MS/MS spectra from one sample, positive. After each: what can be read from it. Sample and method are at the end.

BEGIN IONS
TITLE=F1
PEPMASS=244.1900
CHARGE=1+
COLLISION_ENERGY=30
212.1646 100 C12H22NO2+
149.1319 32
167.1436 18 C11H19O+
166.1600 13 C11H20N+
194.1541 10 C12H20NO+
226.1794 9
184.1697 7 C11H22NO+
81.0707 7 C6H9+
213.1678 6
83.0862 6 C6H11+
159.1177 5 C12H15+
69.0707 4 C5H9+
111.0810 4
107.0859 4
121.1011 4
95.0863 4
74.0971 3
97.0654 3
93.0708 3
177.1267 3
195.1377 3
123.1167 3
135.1176 2
58.0660 2
209.1519 2
57.0709 2
71.9936 2
END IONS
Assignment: Likely formula C13H25NO3 ([M+H]+, ion C13H26NO3+). Class: Fatty Acyls. Confidence 0.98. It comes off at 710 s.

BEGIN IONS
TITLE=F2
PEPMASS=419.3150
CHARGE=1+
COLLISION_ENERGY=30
71.0863 100 C5H11+
374.2428 94
149.0231 81 C8H5O3+
85.1017 56 C6H13+
57.0709 49 C4H9+
375.2463 13
150.0273 4
167.0331 3
72.0899 3
END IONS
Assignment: Likely formula C26H42O4 ([M+H]+, ion C26H43O4+). Confidence 0.98. It comes off at 717 s.
Structure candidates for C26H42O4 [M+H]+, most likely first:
Diisononyl phthalate, CC(C)CCCCCCOC(=O)c1ccccc1C(=O)OCCCCCCC(C)C: 0.22
Bis(3,5,5-trimethylhexyl) phthalate, CC(CCOC(=O)c1ccccc1C(=O)OCCC(C)CC(C)(C)C)CC(C)(C)C: 0.09
Maxacalcitol, C=C1C(=CC=C2CCCC3(C)C2CCC3C(C)OCCC(C)(C)O)CC(O)CC1O: 0.06
bis(2,4-dimethylheptyl) benzene-1,2-dicarboxylate, CCCC(C)CC(C)COC(=O)c1ccccc1C(=O)OCC(C)CC(C)CCC: 0.05
bis(4,5-dimethylheptyl) benzene-1,2-dicarboxylate, CCC(C)C(C)CCCOC(=O)c1ccccc1C(=O)OCCCC(C)C(C)CC: 0.04
something else: 0.54

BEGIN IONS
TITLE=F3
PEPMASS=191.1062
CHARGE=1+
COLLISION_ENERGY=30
145.1010 100 C11H13+
173.0959 60 C12H13O+
59.0499 28 C3H7O+
148.1126 22
128.9508 15
145.9668 13
84.9605 12
57.0705 11 C4H9+
113.9641 10
93.0377 8
100.1129 8
127.9564 8
146.1042 6
163.9778 5
135.0833 5
131.0497 5 C9H7O+
177.9569 5
131.9738 5
146.9622 4
73.0657 4
155.0858 3
149.0595 3
102.9480 3
75.0265 3
174.0985 3
125.9865 2
159.9836 2
95.0169 2
END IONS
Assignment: Ion formula C12H15O2+; adduct and structure open. Confidence 0.99. It comes off at 719 s.
Structure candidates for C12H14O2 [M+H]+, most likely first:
Butylphthalide, CCCCC1OC(=O)c2ccccc21: 0.35
3-propan-2-yl-3,4-dihydroisochromen-1-one, CC(C)C1Cc2ccccc2C(=O)O1: 0.04
7-oxatetracyclo[6.5.0.02,6.04,9]trideca-10,12-dien-5-ol, OC1C2CC3C4C=CC=CC2C4OC13: 0.03
something else: 0.58

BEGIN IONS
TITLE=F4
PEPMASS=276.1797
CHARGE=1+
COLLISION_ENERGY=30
213.1499 100 C12H21O3+
212.1647 24 C12H22NO2+
167.1438 22 C11H19O+
235.1694 16
137.1330 14 C10H17+
107.0859 11 C8H11+
171.1027 10 C9H15O3+
111.0810 9 C7H11O+
149.1320 9 C11H17+
209.1174 9 C12H17O3+
195.1377 8 C12H19O2+
214.1512 8
57.0709 8 C4H9+
231.9835 8
71.0499 8 C4H7O+
250.8119 7
92.0966 7
END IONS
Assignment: Ion formula C13H26NO5+; adduct and structure open. Confidence 0.94. It comes off at 722 s.

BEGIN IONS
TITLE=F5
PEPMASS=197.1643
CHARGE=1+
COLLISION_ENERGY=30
197.1647 100 precursor
73.0403 14 C2H5N2O+
137.1329 11 C10H17+
132.9585 9
127.0869 8 C6H11N2O+
150.9706 6
104.9634 6
95.0863 4 C7H11+
88.9690 3
105.9350 3
149.9614 2
123.0804 2 C8H11O+
81.0707 2 C6H9+
109.1014 2 C8H13+
154.1595 2 C10H20N+
121.1011 2 C9H13+
57.0709 1 C4H9+
90.9481 1
72.9379 1
61.0406 1
164.9842 1
179.1062 1
69.0707 1 C5H9+
84.0813 1 C5H10N+
141.1025 1 C7H13N2O+
125.1325 1 C9H17+
122.9743 1
115.0870 1 C5H11N2O+
END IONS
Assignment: Likely formula C11H20N2O ([M+H]+, ion C11H21N2O+). Confidence 0.92. It comes off at 725 s.
Structure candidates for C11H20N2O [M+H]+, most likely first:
CC(C)=CCCC(C)=CCNC(N)=O (in silico): 0.06
7,7,9-trimethyl-1-oxa-3-azaspiro[4.5]dec-2-en-2-amine, CC1CC(C)(C)CC2(CN=C(N)O2)C1: 0.05
something else: 0.89

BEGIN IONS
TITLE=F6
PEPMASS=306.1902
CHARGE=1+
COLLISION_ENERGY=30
125.0966 100 C8H13O+
129.0548 84 C6H9O3+
111.0442 69 C6H7O2+
143.1074 67 C8H15O2+
101.0603 38 C5H9O2+
97.1017 30 C7H13+
253.1411 24
70.9875 19
83.0862 16 C6H11+
147.0654 12 C6H11O4+
104.9206 11
113.0603 10 C6H9O2+
281.8985 10
55.0552 9 C4H7+
81.0707 9 C6H9+
95.0854 8 C7H11+
END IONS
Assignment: Ion formula C14H28NO6+; adduct and structure open. Confidence 1.00. It comes off at 726 s.

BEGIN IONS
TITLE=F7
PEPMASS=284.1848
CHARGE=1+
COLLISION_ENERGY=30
57.0709 100 C4H9+
95.0863 91 C7H11+
81.0707 72 C6H9+
109.1014 70 C8H13+
121.1011 65 C9H13+
71.0908 59
97.1017 55 C7H13+
83.0862 54 C6H11+
89.0605 53
179.1062 50
223.1489 47
67.0552 46 C5H7+
69.0707 44 C5H9+
123.0804 44 C8H11O+
135.1176 42 C10H15+
149.1320 33 C11H17+
55.0552 33 C4H7+
93.0708 31 C7H9+
79.0550 29 C6H7+
75.0271 28
139.0755 26 C8H11O2+
107.0859 26 C8H11+
113.0603 24 C6H9O2+
137.0965 23 C9H13O+
85.1018 22 C6H13+
91.0296 21
173.2173 21
111.0444 20 C6H7O2+
END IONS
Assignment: Likely formula C15H22O4 ([M+NH4]+, ion C15H26NO4+). Confidence 0.94. It comes off at 726 s.

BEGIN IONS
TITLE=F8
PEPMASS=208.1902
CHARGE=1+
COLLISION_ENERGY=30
59.0498 100 C3H7O+
115.1116 23 C7H15O+
149.0595 17
57.0709 15 C4H9+
143.9591 13
161.9691 11
104.9634 10
117.9801 10
73.0657 10 C4H9O+
133.1011 9
121.1011 8
114.9560 8
115.9656 7
191.1460 7
84.9605 7
119.0866 6
107.0859 6 C8H11+
58.0660 6
163.1110 5
81.0707 5 C6H9+
132.9673 5
147.1178 5
135.0804 5
98.0423 5
113.0591 5
131.0853 4
71.0499 4 C4H7O+
74.0185 4
END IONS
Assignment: Likely formula C10H22O3 ([M+NH4]+, ion C10H26NO3+). Confidence 0.93. It comes off at 732 s.
Structure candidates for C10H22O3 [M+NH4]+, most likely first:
1-(1-butoxypropan-2-yloxy)propan-2-ol, CCCCOCC(C)OCC(C)O: 0.16
something else: 0.84

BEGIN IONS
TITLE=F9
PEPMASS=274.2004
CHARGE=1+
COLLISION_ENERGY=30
175.1484 100 C13H19+
193.1600 88 C13H21O+
211.1688 58
95.0863 44 C7H11+
229.1808 43 C13H25O3+
228.1968 38 C13H26NO2+
109.1014 36 C8H13+
242.1911 35
111.0810 32 C7H11O+
83.0862 31 C6H11+
69.0707 27 C5H9+
221.1517 26
256.2094 25
121.1011 24 C9H13+
97.1017 24 C7H13+
81.0707 23 C6H9+
239.1634 21
85.0661 21 C5H9O+
57.0709 20 C4H9+
133.1011 18 C10H13+
212.1647 17 C12H22NO2+
225.7578 17
107.0859 16 C8H11+
149.1320 16 C11H17+
END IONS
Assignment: Ion formula C14H28NO4+; adduct and structure open. Confidence 1.00. It comes off at 732 s.

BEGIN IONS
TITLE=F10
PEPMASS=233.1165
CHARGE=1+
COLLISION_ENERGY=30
205.1227 100 C13H17O2+
149.0595 98 C9H9O2+
233.1170 29 precursor
69.0343 12 C4H5O+
174.1290 6
206.1269 5
217.1426 5
121.0291 4 C7H5O2+
150.0639 4
135.1176 3
189.1392 3
58.0660 3
177.1312 2
153.1281 2
57.0709 2
END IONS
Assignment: Ion formula C14H17O3+; adduct and structure open. Class: Organooxygen compounds. Confidence 1.00. It comes off at 737 s.

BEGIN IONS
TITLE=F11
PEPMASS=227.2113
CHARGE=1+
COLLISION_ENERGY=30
73.0402 100 C2H5N2O+
227.2124 77 precursor
61.0406 10
210.1852 7 C13H24NO+
111.1175 6 C8H15+
97.1018 6 C7H13+
83.0862 5 C6H11+
184.2067 5 C12H26N+
69.0706 3
71.0863 2
57.0709 2
END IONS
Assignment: Likely formula C13H26N2O ([M+H]+, ion C13H27N2O+). Confidence 0.70. It comes off at 737 s.

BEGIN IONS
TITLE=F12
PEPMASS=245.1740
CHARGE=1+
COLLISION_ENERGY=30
135.1175 100 C10H15+
153.1279 84 C10H17O+
231.1579 46
163.1128 30 C11H15O+
97.0653 18 C6H9O+
69.0706 18 C5H9+
183.1756 15 C12H23O+
81.0707 11 C6H9+
107.0859 11 C8H11+
181.1237 10 C11H17O2+
95.0863 9 C7H11+
121.1011 9 C9H13+
145.1011 8 C11H13+
226.1798 8
109.1014 7 C8H13+
71.0499 7 C4H7O+
136.1197 7
111.1177 7 C8H15+
83.0862 7 C6H11+
85.0653 7 C5H9O+
67.0547 6 C5H7+
93.0699 6 C7H9+
151.9222 6
57.0709 6 C4H9+
199.1329 5 C11H19O3+
74.0971 4
58.0660 4
79.0550 4
END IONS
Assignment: Likely formula C13H24O4 ([M+H]+, ion C13H25O4+). Confidence 0.97. It comes off at 738 s.
Structure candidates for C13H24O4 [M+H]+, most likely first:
Dimethyl undecanedioate, COC(=O)CCCCCCCCCC(=O)OC: 0.14
12-methoxy-12-oxododecanoic acid, COC(=O)CCCCCCCCCCC(=O)O: 0.04
something else: 0.82

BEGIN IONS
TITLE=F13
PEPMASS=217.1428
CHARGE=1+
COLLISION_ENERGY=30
135.1174 100 C10H15+
153.1278 77 C10H17O+
69.0706 32 C5H9+
217.1417 31 precursor
97.0654 24 C6H9O+
163.1481 20
95.0863 19 C7H11+
81.0707 18 C6H9+
173.0803 18
107.0860 17 C8H11+
155.0707 16 C8H11O3+
83.0861 15 C6H11+
111.1175 15 C8H15+
198.1846 14
109.1014 14 C8H13+
57.0709 13 C4H9+
125.0967 12 C8H13O+
202.9639 12
130.0327 12
93.0708 12 C7H9+
171.1494 12
121.1011 11 C9H13+
181.1237 10 C11H17O2+
199.1329 10 C11H19O3+
55.0552 8 C4H7+
145.1011 7 C11H13+
58.0660 7
67.0552 6 C5H7+
END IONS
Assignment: Ion formula C11H21O4+; adduct and structure open. Confidence 1.00. It comes off at 739 s.

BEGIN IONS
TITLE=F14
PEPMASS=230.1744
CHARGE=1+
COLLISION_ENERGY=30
198.1502 100 C11H20NO2+
135.1174 71 C10H15+
153.1279 60 C10H17O+
212.1647 43 C12H22NO2+
163.1126 16 C11H15O+
69.0706 14 C5H9+
170.1535 14 C10H20NO+
95.0860 13 C7H11+
97.0653 12 C6H9O+
81.0707 11 C6H9+
83.0862 11 C6H11+
152.1444 10 C10H18N+
121.1011 9 C9H13+
107.0859 9 C8H11+
180.1382 9 C11H18NO+
109.1014 8 C8H13+
149.1337 8 C11H17+
181.1237 8 C11H17O2+
145.1011 8 C11H13+
93.0708 8 C7H9+
57.0709 7 C4H9+
166.1603 7 C11H20N+
199.1329 7 C11H19O3+
111.0810 7 C7H11O+
67.0552 7 C5H7+
85.0653 6 C5H9O+
171.1175 6
167.1438 6 C11H19O+
END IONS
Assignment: Likely formula C12H23NO3 ([M+H]+, ion C12H24NO3+). Confidence 0.96. It comes off at 740 s.

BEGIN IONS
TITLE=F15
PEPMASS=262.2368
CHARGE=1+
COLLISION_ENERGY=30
262.2377 100 precursor
214.2165 21 C13H28NO+
175.1117 9
122.0814 7 C4H12NO3+
74.0608 4 C3H8NO+
174.9009 4
57.0705 3 C4H9+
58.0660 3 C3H8N+
192.9102 3
101.0593 2 C5H9O2+
56.0502 2 C3H6N+
248.9015 2
84.9598 2
118.0871 2 C5H12NO2+
179.1176 2
71.0863 2 C5H11+
220.9055 2
230.8882 2
143.8936 2
116.0533 1
121.0670 1
END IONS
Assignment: Ion formula C14H32NO3+; adduct and structure open. Confidence 0.98. It comes off at 745 s.
Structure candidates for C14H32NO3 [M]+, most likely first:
CCCCCCCCCC[N+](O)(CCO)CCO (in silico): 0.10
CCCCCCCCCC[N+](CO)(CO)CCO (in silico): 0.04
something else: 0.86

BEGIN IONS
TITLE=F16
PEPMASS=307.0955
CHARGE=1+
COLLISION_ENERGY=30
121.0290 100 C7H5O2+
307.0968 86 precursor
235.1317 38
213.0555 38 C13H9O3+
122.0315 3
236.1372 3
214.0591 2
END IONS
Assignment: Likely formula C19H14O4 ([M+H]+, ion C19H15O4+). Class: Benzene and substituted derivatives. Confidence 0.99. It comes off at 752 s.
Structure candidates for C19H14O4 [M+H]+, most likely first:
O=C(c1ccc(O)cc1)c1ccc(O)cc1-c1ccc(O)cc1: 0.11
[4-(4-hydroxyphenoxy)phenyl]-(4-hydroxyphenyl)methanone, O=C(c1ccc(O)cc1)c1ccc(Oc2ccc(O)cc2)cc1: 0.04
O=C(c1ccc(O)cc1)c1ccc(O)c(-c2ccc(O)cc2)c1: 0.03
something else: 0.82

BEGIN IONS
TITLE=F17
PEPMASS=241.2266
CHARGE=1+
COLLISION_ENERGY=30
73.0402 100 C2H5N2O+
241.2287 40 precursor
129.1024 14 C6H13N2O+
61.0406 11
83.0861 10 C6H11+
69.0707 9 C5H9+
57.0708 8 C4H9+
97.1016 8 C7H13+
71.0863 8 C5H11+
111.1176 7 C8H15+
125.1325 6 C9H17+
85.1019 4 C6H13+
198.2222 4
224.2015 3
115.0870 3
95.0863 2
109.1014 2
END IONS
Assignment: Likely formula C14H28N2O ([M+H]+, ion C14H29N2O+). Confidence 0.88. It comes off at 753 s.
Structure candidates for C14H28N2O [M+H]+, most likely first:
4-undecylimidazolidin-2-one, CCCCCCCCCCCC1CNC(=O)N1: 0.08
5,5-dipentyl-1,3-diazinan-2-one, CCCCCC1(CCCCC)CNC(=O)NC1: 0.07
4,5,6-tri(propan-2-yl)-1,3-diazepan-2-one, CC(C)C1CNC(=O)NC(C(C)C)C1C(C)C: 0.04
CCCCCC1(CCCCC)CCNC(=O)N1 (in silico): 0.03
something else: 0.78

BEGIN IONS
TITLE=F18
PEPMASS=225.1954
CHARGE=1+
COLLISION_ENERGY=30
180.1750 100 C12H22N+
57.0706 24 C4H9+
208.1680 11
225.1968 10 precursor
124.1127 9 C8H14N+
163.1486 9 C12H19+
138.1283 8 C9H16N+
95.0863 7 C7H11+
207.1741 6
109.1014 6 C8H13+
190.1598 6 C13H20N+
121.1011 6 C9H13+
110.0972 6 C7H12N+
81.0707 6 C6H9+
107.0859 4 C8H11+
181.1792 4
83.0862 4
93.0708 4
58.0660 3
179.1426 3
123.1167 3
97.1017 3
96.0816 3
119.0853 3
67.0547 3
71.0863 3
165.0546 2
193.9308 2
END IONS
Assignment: Likely formula C13H24N2O ([M+H]+, ion C13H25N2O+). Confidence 0.70. It comes off at 760 s.

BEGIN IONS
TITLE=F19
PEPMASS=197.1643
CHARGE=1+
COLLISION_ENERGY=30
197.1647 100 precursor
154.1594 59 C10H20N+
137.1329 41 C10H17+
73.0403 25 C2H5N2O+
95.0863 12 C7H11+
132.9586 11
104.9634 10
150.9704 8
81.0708 8 C6H9+
57.0706 5 C4H9+
127.0867 5 C6H11N2O+
69.0707 4 C5H9+
109.1015 4 C8H13+
84.0813 3 C5H10N+
88.9690 3
61.0408 3
149.9610 3
105.9352 3
112.1118 3 C7H14N+
98.0970 3 C6H12N+
123.0799 3 C8H11O+
155.1631 2
141.1025 2
72.9379 2
58.0659 2
83.0862 2
138.1361 2
122.9742 2
END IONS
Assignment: Likely formula C11H20N2O ([M+H]+, ion C11H21N2O+). Confidence 0.93. It comes off at 762 s.

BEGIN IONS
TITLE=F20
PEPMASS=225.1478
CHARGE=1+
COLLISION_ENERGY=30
57.0706 100 C4H9+
180.1749 63
207.1751 16
163.1485 9 C12H19+
165.0546 9
95.0863 9 C7H11+
121.1011 9 C9H13+
81.0707 8 C6H9+
208.1713 7
109.1014 6 C8H13+
123.1167 6 C9H15+
107.0859 5 C8H11+
93.0708 5 C7H9+
58.0660 5
137.1330 5 C10H17+
69.0707 5 C5H9+
110.0961 5
67.0552 5 C5H7+
97.1017 4 C7H13+
138.1284 4
124.1112 4
119.0853 4
100.1131 4
179.1426 4
197.9153 3
197.0965 3
135.1176 3
181.1769 3
END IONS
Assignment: Likely formula C13H20O3 ([M+H]+, ion C13H21O3+). Confidence 0.90. It comes off at 763 s.

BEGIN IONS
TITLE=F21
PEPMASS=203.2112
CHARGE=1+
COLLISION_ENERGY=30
158.1548 100 C9H20NO+
83.0862 11 C6H11+
161.0967 9
95.0160 8
69.0707 7 C5H9+
185.0975 7
138.0545 7
126.9551 6
125.0967 5
107.0859 5 C8H11+
57.0709 4 C4H9+
160.1103 4
175.9631 4
157.1002 4
109.0647 4
159.1577 4
184.1695 3
147.0451 3
143.0850 3
55.0552 3
111.0810 3
97.0654 3
81.0009 3
68.9495 3
77.0269 3
END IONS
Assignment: Ion formula C11H27N2O+; adduct and structure open. Confidence 0.94. It comes off at 764 s.

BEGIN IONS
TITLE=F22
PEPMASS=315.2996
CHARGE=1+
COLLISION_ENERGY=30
158.1547 100 C9H20NO+
71.0863 88 C5H11+
57.0709 80 C4H9+
85.1017 58 C6H13+
117.0736 36
61.0112 34
75.0270 33
93.0374 26
77.0063 25
91.0576 22
95.0168 20
59.0321 19
79.0216 13
97.0471 12
103.0580 10
105.0736 10
73.0479 9
99.0629 9
135.0834 8
107.0521 8
119.0890 8
131.0882 7
83.0861 7 C6H11+
115.0575 6
133.1041 5
69.0706 5 C5H9+
62.9909 5
159.1574 5
END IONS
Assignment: Ion formula C18H39N2O2+; adduct and structure open. Confidence 0.93. It comes off at 767 s.

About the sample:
Sample origin: Homo sapiens
Acquired on: Agilent 6545 QTOF
This injection: material: breast cancer cells; genotype: control (empty vector); strain: MDA-MB-231; extract: 80% methanol; chromatography: Reversed phase; Agilent InfityLab Poroshell 120 SB-C18 (100 x 2.1mm, 2.7um)
Title: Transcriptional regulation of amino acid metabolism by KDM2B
